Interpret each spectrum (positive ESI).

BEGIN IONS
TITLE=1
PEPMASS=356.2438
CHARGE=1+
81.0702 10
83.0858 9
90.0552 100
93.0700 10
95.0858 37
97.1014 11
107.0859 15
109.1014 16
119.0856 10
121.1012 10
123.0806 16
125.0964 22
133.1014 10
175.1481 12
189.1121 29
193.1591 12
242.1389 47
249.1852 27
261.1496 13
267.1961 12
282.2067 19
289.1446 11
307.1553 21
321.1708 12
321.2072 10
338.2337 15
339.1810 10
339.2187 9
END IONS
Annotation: The ion is C19H34NO5+. Likely class: Carboxylic acids and derivatives. Estimated probability 1.00. Retention 8.3 min.
Assigned peaks: 81.0702 C6H9+ | 83.0858 C6H11+ | 90.0552 C3H8NO2+ | 93.0700 C7H9+ | 95.0858 C7H11+ | 97.1014 C7H13+ | 107.0859 C8H11+ | 109.1014 C8H13+ | 119.0856 C9H11+ | 121.1012 C9H13+ | 125.0964 C8H13O+ | 133.1014 C10H13+ | 175.1481 C13H19+ | 189.1121 C9H17O4+ | 193.1591 C13H21O+ | 242.1389 C12H20NO4+ | 249.1852 C16H25O2+ | 261.1496 C16H21O3+ | 267.1961 C16H27O3+ | 282.2067 C16H28NO3+ | 321.2072 C19H29O4+ | 338.2337 C19H32NO4+

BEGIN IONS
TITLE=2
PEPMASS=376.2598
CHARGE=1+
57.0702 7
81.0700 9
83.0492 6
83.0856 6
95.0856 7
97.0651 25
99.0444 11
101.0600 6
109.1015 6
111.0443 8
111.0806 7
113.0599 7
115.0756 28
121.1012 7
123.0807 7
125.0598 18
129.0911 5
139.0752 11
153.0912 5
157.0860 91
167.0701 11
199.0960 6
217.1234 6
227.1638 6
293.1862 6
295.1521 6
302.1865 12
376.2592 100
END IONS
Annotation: C21H34N3O3+; most likely C21H33N3O3 as [M+H]+. No structure assigned. Estimated probability 0.90. Retention 8.4 min.
Candidates for C21H33N3O3 [M+H]+, with the chance of each: CC(C)(C)C(=O)Nc1cc(NC(=O)C(C)(C)C)cc(NC(=O)C(C)(C)C)c1 27% | something else 73%
Assigned peaks: 57.0702 C4H9+ | 81.0700 C6H9+ | 83.0492 C5H7O+ | 83.0856 C6H11+ | 95.0856 C7H11+ | 97.0651 C6H9O+ | 99.0444 C5H7O2+ | 101.0600 C5H9O2+ | 109.1015 C8H13+ | 111.0443 C6H7O2+ | 111.0806 C7H11O+ | 113.0599 C6H9O2+ | 115.0756 C6H11O2+ | 121.1012 C9H13+ | 125.0598 C7H9O2+ | 129.0911 C7H13O2+ | 139.0752 C8H11O2+ | 153.0912 C9H13O2+ | 157.0860 C8H13O3+ | 167.0701 C9H11O3+ | 217.1234 C14H17O2+ | 227.1638 C13H23O3+ | 293.1862 C16H25N2O3+ | 302.1865 C17H24N3O2+ | 376.2592 C21H34N3O3+ precursor

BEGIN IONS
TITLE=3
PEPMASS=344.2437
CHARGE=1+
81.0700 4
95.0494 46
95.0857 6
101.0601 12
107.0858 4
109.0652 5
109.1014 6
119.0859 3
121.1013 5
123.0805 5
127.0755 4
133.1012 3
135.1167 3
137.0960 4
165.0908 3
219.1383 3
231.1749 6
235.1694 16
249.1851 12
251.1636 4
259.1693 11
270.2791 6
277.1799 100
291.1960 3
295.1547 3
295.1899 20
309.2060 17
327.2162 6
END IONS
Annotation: The ion is C18H34NO5+. Estimated probability 1.00. Retention 8.4 min.
Assigned peaks: 81.0700 C6H9+ | 95.0494 C6H7O+ | 95.0857 C7H11+ | 101.0601 C5H9O2+ | 107.0858 C8H11+ | 109.0652 C7H9O+ | 109.1014 C8H13+ | 121.1013 C9H13+ | 231.1749 C16H23O+ | 235.1694 C15H23O2+ | 249.1851 C16H25O2+ | 251.1636 C15H23O3+ | 259.1693 C17H23O2+ | 277.1799 C17H25O3+ | 295.1899 C17H27O4+ | 309.2060 C18H29O4+ | 327.2162 C18H31O5+

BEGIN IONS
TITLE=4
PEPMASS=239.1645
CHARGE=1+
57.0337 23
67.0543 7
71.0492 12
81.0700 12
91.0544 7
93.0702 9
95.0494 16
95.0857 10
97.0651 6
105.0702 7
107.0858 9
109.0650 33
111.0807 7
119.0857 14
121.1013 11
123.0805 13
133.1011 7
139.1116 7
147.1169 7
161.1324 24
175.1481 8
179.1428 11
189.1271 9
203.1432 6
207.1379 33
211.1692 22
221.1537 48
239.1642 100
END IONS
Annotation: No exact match. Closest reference: Methyl jasmonate, CCC=CCC1C(=O)CCC1CC(=O)OC ([M+H]+ 225.1485), shifted by +14.0157 (+CH2). Formula C14H22O3, [M+H]+. The scaffold is a hypothesis. Retention 8.4 min.
Assigned peaks: 57.0337 C3H5O+ | 67.0543 C5H7+ | 71.0492 C4H7O+ | 81.0700 C6H9+ | 91.0544 C7H7+ | 93.0702 C7H9+ | 95.0494 C6H7O+ | 95.0857 C7H11+ | 97.0651 C6H9O+ | 105.0702 C8H9+ | 107.0858 C8H11+ | 109.0650 C7H9O+ | 111.0807 C7H11O+ | 119.0857 C9H11+ | 121.1013 C9H13+ | 133.1011 C10H13+ | 147.1169 C11H15+ | 161.1324 C12H17+ | 175.1481 C13H19+ | 179.1428 C12H19O+ | 189.1271 C13H17O+ | 203.1432 C14H19O+ | 207.1379 C13H19O2+ | 221.1537 C14H21O2+ | 239.1642 C14H23O3+ precursor

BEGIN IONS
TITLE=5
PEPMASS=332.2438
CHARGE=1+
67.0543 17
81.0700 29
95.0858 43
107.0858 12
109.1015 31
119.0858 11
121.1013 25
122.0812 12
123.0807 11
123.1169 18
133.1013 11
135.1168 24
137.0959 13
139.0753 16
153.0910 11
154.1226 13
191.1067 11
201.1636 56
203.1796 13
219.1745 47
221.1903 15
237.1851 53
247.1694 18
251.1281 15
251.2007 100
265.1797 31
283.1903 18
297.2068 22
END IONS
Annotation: The ion is C17H34NO5+. Estimated probability 1.00. Retention 8.4 min.
Assigned peaks: 67.0543 C5H7+ | 81.0700 C6H9+ | 95.0858 C7H11+ | 107.0858 C8H11+ | 109.1015 C8H13+ | 119.0858 C9H11+ | 121.1013 C9H13+ | 123.1169 C9H15+ | 133.1013 C10H13+ | 135.1168 C10H15+ | 137.0959 C9H13O+ | 139.0753 C8H11O2+ | 153.0910 C9H13O2+ | 154.1226 C9H16NO+ | 201.1636 C15H21+ | 203.1796 C15H23+ | 219.1745 C15H23O+ | 221.1903 C15H25O+ | 237.1851 C15H25O2+ | 247.1694 C16H23O2+ | 251.2007 C16H27O2+ | 265.1797 C16H25O3+ | 283.1903 C16H27O4+ | 297.2068 C17H29O4+

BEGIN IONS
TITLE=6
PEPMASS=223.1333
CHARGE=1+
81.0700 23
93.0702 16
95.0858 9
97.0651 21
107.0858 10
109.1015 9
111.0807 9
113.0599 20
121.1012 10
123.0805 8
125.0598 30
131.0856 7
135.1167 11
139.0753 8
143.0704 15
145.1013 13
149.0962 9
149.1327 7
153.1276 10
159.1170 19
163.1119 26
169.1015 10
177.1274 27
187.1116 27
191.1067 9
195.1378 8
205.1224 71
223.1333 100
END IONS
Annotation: The ion is C13H19O3+. Estimated probability 1.00. Retention 8.4 min.
Assigned peaks: 81.0700 C6H9+ | 93.0702 C7H9+ | 95.0858 C7H11+ | 97.0651 C6H9O+ | 107.0858 C8H11+ | 109.1015 C8H13+ | 111.0807 C7H11O+ | 113.0599 C6H9O2+ | 121.1012 C9H13+ | 125.0598 C7H9O2+ | 131.0856 C10H11+ | 135.1167 C10H15+ | 139.0753 C8H11O2+ | 143.0704 C7H11O3+ | 145.1013 C11H13+ | 149.0962 C10H13O+ | 149.1327 C11H17+ | 153.1276 C10H17O+ | 159.1170 C12H15+ | 163.1119 C11H15O+ | 169.1015 C13H13+ | 177.1274 C12H17O+ | 187.1116 C13H15O+ | 191.1067 C12H15O2+ | 195.1378 C12H19O2+ | 205.1224 C13H17O2+ | 223.1333 C13H19O3+ precursor

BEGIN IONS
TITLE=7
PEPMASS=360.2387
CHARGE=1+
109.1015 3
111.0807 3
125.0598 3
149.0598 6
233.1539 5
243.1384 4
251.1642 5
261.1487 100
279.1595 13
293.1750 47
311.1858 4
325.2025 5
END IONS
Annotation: C18H34NO6+; most likely C18H30O6 as [M+NH4]+. No structure assigned. Estimated probability 0.98. Retention 8.4 min.
Assigned peaks: 149.0598 C9H9O2+ | 233.1539 C15H21O2+ | 251.1642 C15H23O3+ | 261.1487 C16H21O3+ | 279.1595 C16H23O4+ | 293.1750 C17H25O4+ | 311.1858 C17H27O5+ | 325.2025 C18H29O5+

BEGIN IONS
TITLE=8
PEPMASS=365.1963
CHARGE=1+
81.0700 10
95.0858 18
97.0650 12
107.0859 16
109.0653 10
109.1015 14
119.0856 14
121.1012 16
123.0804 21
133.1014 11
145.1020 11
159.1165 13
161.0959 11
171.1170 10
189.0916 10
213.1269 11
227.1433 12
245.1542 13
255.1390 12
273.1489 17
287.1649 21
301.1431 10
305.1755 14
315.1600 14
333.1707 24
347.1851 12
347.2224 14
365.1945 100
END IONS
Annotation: The ion is C20H29O6+. Estimated probability 0.99. Retention 8.4 min.
Assigned peaks: 81.0700 C6H9+ | 95.0858 C7H11+ | 97.0650 C6H9O+ | 107.0859 C8H11+ | 109.0653 C7H9O+ | 109.1015 C8H13+ | 119.0856 C9H11+ | 121.1012 C9H13+ | 133.1014 C10H13+ | 145.1020 C11H13+ | 159.1165 C12H15+ | 161.0959 C11H13O+ | 171.1170 C13H15+ | 189.0916 C12H13O2+ | 213.1269 C15H17O+ | 227.1433 C16H19O+ | 245.1542 C16H21O2+ | 255.1390 C17H19O2+ | 273.1489 C17H21O3+ | 287.1649 C18H23O3+ | 301.1431 C18H21O4+ | 305.1755 C18H25O4+ | 315.1600 C19H23O4+ | 333.1707 C19H25O5+ | 347.1851 C20H27O5+ | 365.1945 C20H29O6+ precursor

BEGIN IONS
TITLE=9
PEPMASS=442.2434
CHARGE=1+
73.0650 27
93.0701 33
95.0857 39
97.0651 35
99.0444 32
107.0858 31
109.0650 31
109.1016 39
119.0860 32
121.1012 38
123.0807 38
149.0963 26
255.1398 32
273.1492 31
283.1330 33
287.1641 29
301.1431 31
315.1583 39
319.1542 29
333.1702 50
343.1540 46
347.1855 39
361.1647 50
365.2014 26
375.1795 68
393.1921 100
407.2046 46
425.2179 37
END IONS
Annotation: C22H36NO8+; most likely C22H32O8 as [M+NH4]+. No structure assigned. Estimated probability 0.97. Retention 8.4 min.
Assigned peaks: 73.0650 C4H9O+ | 93.0701 C7H9+ | 95.0857 C7H11+ | 97.0651 C6H9O+ | 99.0444 C5H7O2+ | 107.0858 C8H11+ | 109.0650 C7H9O+ | 109.1016 C8H13+ | 119.0860 C9H11+ | 121.1012 C9H13+ | 149.0963 C10H13O+ | 315.1583 C19H23O4+ | 333.1702 C19H25O5+ | 343.1540 C20H23O5+ | 347.1855 C20H27O5+ | 361.1647 C20H25O6+ | 375.1795 C21H27O6+ | 393.1921 C21H29O7+ | 425.2179 C22H33O8+

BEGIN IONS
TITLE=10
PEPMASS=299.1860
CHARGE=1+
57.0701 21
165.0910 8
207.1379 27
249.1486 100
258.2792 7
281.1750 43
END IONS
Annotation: The ion is C16H27O5+. Estimated probability 1.00. Retention 8.5 min.
Assigned peaks: 57.0701 C4H9+ | 165.0910 C10H13O2+ | 207.1379 C13H19O2+ | 249.1486 C15H21O3+ | 281.1750 C16H25O4+

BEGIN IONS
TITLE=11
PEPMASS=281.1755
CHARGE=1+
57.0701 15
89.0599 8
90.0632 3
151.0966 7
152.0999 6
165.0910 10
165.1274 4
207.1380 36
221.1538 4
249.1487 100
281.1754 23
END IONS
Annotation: The ion is C16H25O4+. Estimated probability 1.00. Retention 8.5 min.
Assigned peaks: 57.0701 C4H9+ | 151.0966 C6H15O4+ | 165.0910 C10H13O2+ | 165.1274 C11H17O+ | 207.1380 C13H19O2+ | 221.1538 C14H21O2+ | 249.1487 C15H21O3+ | 281.1754 C16H25O4+ precursor

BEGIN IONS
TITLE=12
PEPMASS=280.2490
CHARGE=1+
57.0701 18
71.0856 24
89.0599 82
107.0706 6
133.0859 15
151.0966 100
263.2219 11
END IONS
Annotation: C14H34NO4+; most likely C14H30O4 as [M+NH4]+. No structure assigned. Estimated probability 0.98. Retention 8.5 min.
Candidates for C14H30O4 [M+NH4]+, with the chance of each: 2-[2-(2-octoxyethoxy)ethoxy]ethanol, CCCCCCCCOCCOCCOCCO 43% | something else 57%
Assigned peaks: 57.0701 C4H9+ | 71.0856 C5H11+ | 107.0706 C4H11O3+ | 151.0966 C6H15O4+ | 263.2219 C14H31O4+

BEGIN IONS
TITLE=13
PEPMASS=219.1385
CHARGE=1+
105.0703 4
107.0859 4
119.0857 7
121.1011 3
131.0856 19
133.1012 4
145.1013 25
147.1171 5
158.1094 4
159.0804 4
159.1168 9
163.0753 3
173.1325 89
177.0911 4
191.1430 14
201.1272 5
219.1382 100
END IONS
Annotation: The ion is C14H19O2+. May be an in-source fragment. Estimated probability 1.00. Retention 8.5 min.
Assigned peaks: 105.0703 C8H9+ | 107.0859 C8H11+ | 119.0857 C9H11+ | 131.0856 C10H11+ | 133.1012 C10H13+ | 145.1013 C11H13+ | 147.1171 C11H15+ | 159.0804 C11H11O+ | 159.1168 C12H15+ | 173.1325 C13H17+ | 177.0911 C11H13O2+ | 191.1430 C13H19O+ | 201.1272 C14H17O+ | 219.1382 C14H19O2+ precursor

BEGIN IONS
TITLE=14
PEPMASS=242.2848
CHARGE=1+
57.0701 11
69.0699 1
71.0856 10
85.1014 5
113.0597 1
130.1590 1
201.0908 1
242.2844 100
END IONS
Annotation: The ion is C16H36N+. Likely class: Organonitrogen compounds. Estimated probability 1.00. Retention 8.5 min.
Assigned peaks: 57.0701 C4H9+ | 69.0699 C5H9+ | 71.0856 C5H11+ | 85.1014 C6H13+ | 130.1590 C8H20N+ | 242.2844 C16H36N+ precursor

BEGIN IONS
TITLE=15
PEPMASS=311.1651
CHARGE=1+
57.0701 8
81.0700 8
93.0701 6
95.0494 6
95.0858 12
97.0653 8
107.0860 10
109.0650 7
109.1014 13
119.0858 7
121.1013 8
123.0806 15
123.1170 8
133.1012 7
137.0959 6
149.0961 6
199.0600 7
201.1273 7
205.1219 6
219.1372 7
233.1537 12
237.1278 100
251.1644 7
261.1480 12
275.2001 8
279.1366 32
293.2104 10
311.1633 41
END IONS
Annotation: The ion is C20H23O3+. Estimated probability 1.00. Retention 8.6 min.
Assigned peaks: 57.0701 C4H9+ | 81.0700 C6H9+ | 93.0701 C7H9+ | 95.0494 C6H7O+ | 95.0858 C7H11+ | 97.0653 C6H9O+ | 107.0860 C8H11+ | 109.0650 C7H9O+ | 109.1014 C8H13+ | 119.0858 C9H11+ | 121.1013 C9H13+ | 123.1170 C9H15+ | 133.1012 C10H13+ | 137.0959 C9H13O+ | 149.0961 C10H13O+ | 201.1273 C14H17O+ | 205.1219 C13H17O2+ | 219.1372 C14H19O2+ | 237.1278 C17H17O+ | 261.1480 C16H21O3+ | 311.1633 C20H23O3+ precursor

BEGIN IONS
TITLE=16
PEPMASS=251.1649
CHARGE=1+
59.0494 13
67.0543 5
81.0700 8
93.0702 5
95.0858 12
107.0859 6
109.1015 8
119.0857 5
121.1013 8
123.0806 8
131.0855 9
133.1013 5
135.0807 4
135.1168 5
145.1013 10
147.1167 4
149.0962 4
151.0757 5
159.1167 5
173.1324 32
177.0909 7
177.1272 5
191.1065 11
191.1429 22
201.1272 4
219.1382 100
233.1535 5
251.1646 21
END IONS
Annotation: Level 3: related to the [M+H]+ ion of Methyl jasmonate, CCC=CCC1C(=O)CCC1CC(=O)OC, with +C2H2 (+26.0157 Da). Likely C15H22O3, observed as [M+H]+. Most simply C2H2 more (two carbons and a double bond), position undetermined. The link is tentative. Retention 8.6 min.
Assigned peaks: 67.0543 C5H7+ | 81.0700 C6H9+ | 93.0702 C7H9+ | 95.0858 C7H11+ | 107.0859 C8H11+ | 109.1015 C8H13+ | 119.0857 C9H11+ | 121.1013 C9H13+ | 131.0855 C10H11+ | 133.1013 C10H13+ | 135.0807 C9H11O+ | 135.1168 C10H15+ | 145.1013 C11H13+ | 147.1167 C11H15+ | 149.0962 C10H13O+ | 151.0757 C9H11O2+ | 159.1167 C12H15+ | 173.1324 C13H17+ | 177.0909 C11H13O2+ | 177.1272 C12H17O+ | 191.1065 C12H15O2+ | 191.1429 C13H19O+ | 201.1272 C14H17O+ | 219.1382 C14H19O2+ | 233.1535 C15H21O2+ | 251.1646 C15H23O3+ precursor

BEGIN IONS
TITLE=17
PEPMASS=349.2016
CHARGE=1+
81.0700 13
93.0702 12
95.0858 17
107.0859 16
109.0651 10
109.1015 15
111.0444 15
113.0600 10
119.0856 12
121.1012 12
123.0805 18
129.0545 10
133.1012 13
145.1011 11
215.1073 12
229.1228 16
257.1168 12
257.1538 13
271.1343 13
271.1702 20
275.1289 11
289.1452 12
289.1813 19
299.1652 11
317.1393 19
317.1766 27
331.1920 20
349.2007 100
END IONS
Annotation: The ion is C20H29O5+. Estimated probability 0.99. Retention 8.6 min.
Assigned peaks: 81.0700 C6H9+ | 93.0702 C7H9+ | 95.0858 C7H11+ | 107.0859 C8H11+ | 109.0651 C7H9O+ | 109.1015 C8H13+ | 111.0444 C6H7O2+ | 113.0600 C6H9O2+ | 119.0856 C9H11+ | 121.1012 C9H13+ | 129.0545 C6H9O3+ | 133.1012 C10H13+ | 145.1011 C11H13+ | 215.1073 C14H15O2+ | 229.1228 C15H17O2+ | 257.1538 C17H21O2+ | 271.1343 C17H19O3+ | 271.1702 C18H23O2+ | 275.1289 C16H19O4+ | 289.1813 C18H25O3+ | 299.1652 C19H23O3+ | 317.1766 C19H25O4+ | 331.1920 C20H27O4+ | 349.2007 C20H29O5+ precursor

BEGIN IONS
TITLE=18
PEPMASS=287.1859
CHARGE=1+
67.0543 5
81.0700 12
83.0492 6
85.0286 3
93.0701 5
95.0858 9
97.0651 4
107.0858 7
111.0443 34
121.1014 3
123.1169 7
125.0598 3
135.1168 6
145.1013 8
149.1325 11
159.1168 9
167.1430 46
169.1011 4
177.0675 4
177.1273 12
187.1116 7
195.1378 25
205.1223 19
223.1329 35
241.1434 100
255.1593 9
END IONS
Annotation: C15H27O5+; most likely C15H26O5 as [M+H]+. No structure assigned. Estimated probability 0.99. Retention 8.6 min.
Assigned peaks: 67.0543 C5H7+ | 81.0700 C6H9+ | 83.0492 C5H7O+ | 93.0701 C7H9+ | 95.0858 C7H11+ | 107.0858 C8H11+ | 111.0443 C6H7O2+ | 123.1169 C9H15+ | 135.1168 C10H15+ | 145.1013 C11H13+ | 149.1325 C11H17+ | 159.1168 C12H15+ | 167.1430 C11H19O+ | 177.1273 C12H17O+ | 187.1116 C13H15O+ | 195.1378 C12H19O2+ | 205.1223 C13H17O2+ | 223.1329 C13H19O3+ | 241.1434 C13H21O4+ | 255.1593 C14H23O4+

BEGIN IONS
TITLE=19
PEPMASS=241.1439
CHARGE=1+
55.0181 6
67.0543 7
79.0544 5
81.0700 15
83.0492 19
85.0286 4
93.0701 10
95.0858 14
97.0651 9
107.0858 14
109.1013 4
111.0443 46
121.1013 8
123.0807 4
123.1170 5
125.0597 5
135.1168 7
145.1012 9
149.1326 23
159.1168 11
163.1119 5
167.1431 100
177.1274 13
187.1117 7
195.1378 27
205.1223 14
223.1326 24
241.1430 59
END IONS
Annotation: The ion is C13H21O4+. Estimated probability 0.97. Possibly an in-source product of scan 18. Retention 8.6 min.
Assigned peaks: 55.0181 C3H3O+ | 67.0543 C5H7+ | 79.0544 C6H7+ | 81.0700 C6H9+ | 83.0492 C5H7O+ | 93.0701 C7H9+ | 95.0858 C7H11+ | 97.0651 C6H9O+ | 107.0858 C8H11+ | 109.1013 C8H13+ | 111.0443 C6H7O2+ | 121.1013 C9H13+ | 123.1170 C9H15+ | 125.0597 C7H9O2+ | 135.1168 C10H15+ | 145.1012 C11H13+ | 149.1326 C11H17+ | 159.1168 C12H15+ | 163.1119 C11H15O+ | 167.1431 C11H19O+ | 177.1274 C12H17O+ | 187.1117 C13H15O+ | 195.1378 C12H19O2+ | 205.1223 C13H17O2+ | 223.1326 C13H19O3+ | 241.1430 C13H21O4+ precursor

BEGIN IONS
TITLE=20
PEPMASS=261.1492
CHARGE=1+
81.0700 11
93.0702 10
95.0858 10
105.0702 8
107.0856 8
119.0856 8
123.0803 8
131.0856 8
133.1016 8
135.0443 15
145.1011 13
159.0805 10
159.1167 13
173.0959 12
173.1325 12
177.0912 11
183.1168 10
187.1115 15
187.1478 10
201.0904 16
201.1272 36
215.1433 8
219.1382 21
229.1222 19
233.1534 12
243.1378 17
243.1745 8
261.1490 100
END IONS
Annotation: The ion is C16H21O3+. Estimated probability 1.00. Retention 8.6 min.
Assigned peaks: 81.0700 C6H9+ | 93.0702 C7H9+ | 95.0858 C7H11+ | 105.0702 C8H9+ | 107.0856 C8H11+ | 119.0856 C9H11+ | 131.0856 C10H11+ | 133.1016 C10H13+ | 135.0443 C8H7O2+ | 145.1011 C11H13+ | 159.0805 C11H11O+ | 159.1167 C12H15+ | 173.0959 C12H13O+ | 173.1325 C13H17+ | 177.0912 C11H13O2+ | 183.1168 C14H15+ | 187.1115 C13H15O+ | 187.1478 C14H19+ | 201.0904 C13H13O2+ | 201.1272 C14H17O+ | 215.1433 C15H19O+ | 219.1382 C14H19O2+ | 229.1222 C15H17O2+ | 233.1534 C15H21O2+ | 243.1378 C16H19O2+ | 261.1490 C16H21O3+ precursor

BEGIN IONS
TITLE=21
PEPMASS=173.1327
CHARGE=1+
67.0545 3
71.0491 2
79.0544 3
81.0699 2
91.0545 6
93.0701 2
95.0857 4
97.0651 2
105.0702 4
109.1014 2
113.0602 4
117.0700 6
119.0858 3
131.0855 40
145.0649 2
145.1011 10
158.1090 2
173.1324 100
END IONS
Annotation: The ion is C13H17+. Estimated probability 0.99. Retention 8.7 min.
Candidates for C13H18O [M+H-H2O]+, with the chance of each: 10-tetracyclo[6.4.0.04,12.05,9]dodec-10-enylmethanol, OCC1=CC2C3CCC2C2CCC3C12 5% | 2,3,4,5,6,7,8,9-octahydro-1H-fluoren-9-ol, OC1C2=C(CCCC2)C2=C1CCCC2 5% | something else 90%
Assigned peaks: 67.0545 C5H7+ | 79.0544 C6H7+ | 81.0699 C6H9+ | 91.0545 C7H7+ | 93.0701 C7H9+ | 95.0857 C7H11+ | 105.0702 C8H9+ | 117.0700 C9H9+ | 119.0858 C9H11+ | 131.0855 C10H11+ | 145.1011 C11H13+ | 173.1324 C13H17+ precursor

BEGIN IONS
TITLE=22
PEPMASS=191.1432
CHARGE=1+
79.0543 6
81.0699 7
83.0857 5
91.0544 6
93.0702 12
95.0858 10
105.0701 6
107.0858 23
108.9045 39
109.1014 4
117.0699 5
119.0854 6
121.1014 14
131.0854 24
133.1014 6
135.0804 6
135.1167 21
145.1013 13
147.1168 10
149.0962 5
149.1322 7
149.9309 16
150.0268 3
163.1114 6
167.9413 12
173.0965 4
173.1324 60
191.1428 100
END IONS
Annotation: The ion is C13H19O+. Estimated probability 1.00. Retention 8.7 min.
Assigned peaks: 79.0543 C6H7+ | 81.0699 C6H9+ | 83.0857 C6H11+ | 91.0544 C7H7+ | 93.0702 C7H9+ | 95.0858 C7H11+ | 105.0701 C8H9+ | 107.0858 C8H11+ | 109.1014 C8H13+ | 117.0699 C9H9+ | 119.0854 C9H11+ | 121.1014 C9H13+ | 131.0854 C10H11+ | 133.1014 C10H13+ | 135.0804 C9H11O+ | 135.1167 C10H15+ | 145.1013 C11H13+ | 147.1168 C11H15+ | 149.0962 C10H13O+ | 149.1322 C11H17+ | 163.1114 C11H15O+ | 173.1324 C13H17+ | 191.1428 C13H19O+ precursor

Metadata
Listed for the study as a whole: environmental samples, Synechococcus
Acquired on: Q Exactive
Method: positive mode, Q Exactive, MS2 DDA
Material: marine DOM extract with 5 ug/mL algae extract added
Project: DOM LCMS Interlab Ring Trial - Lab 2
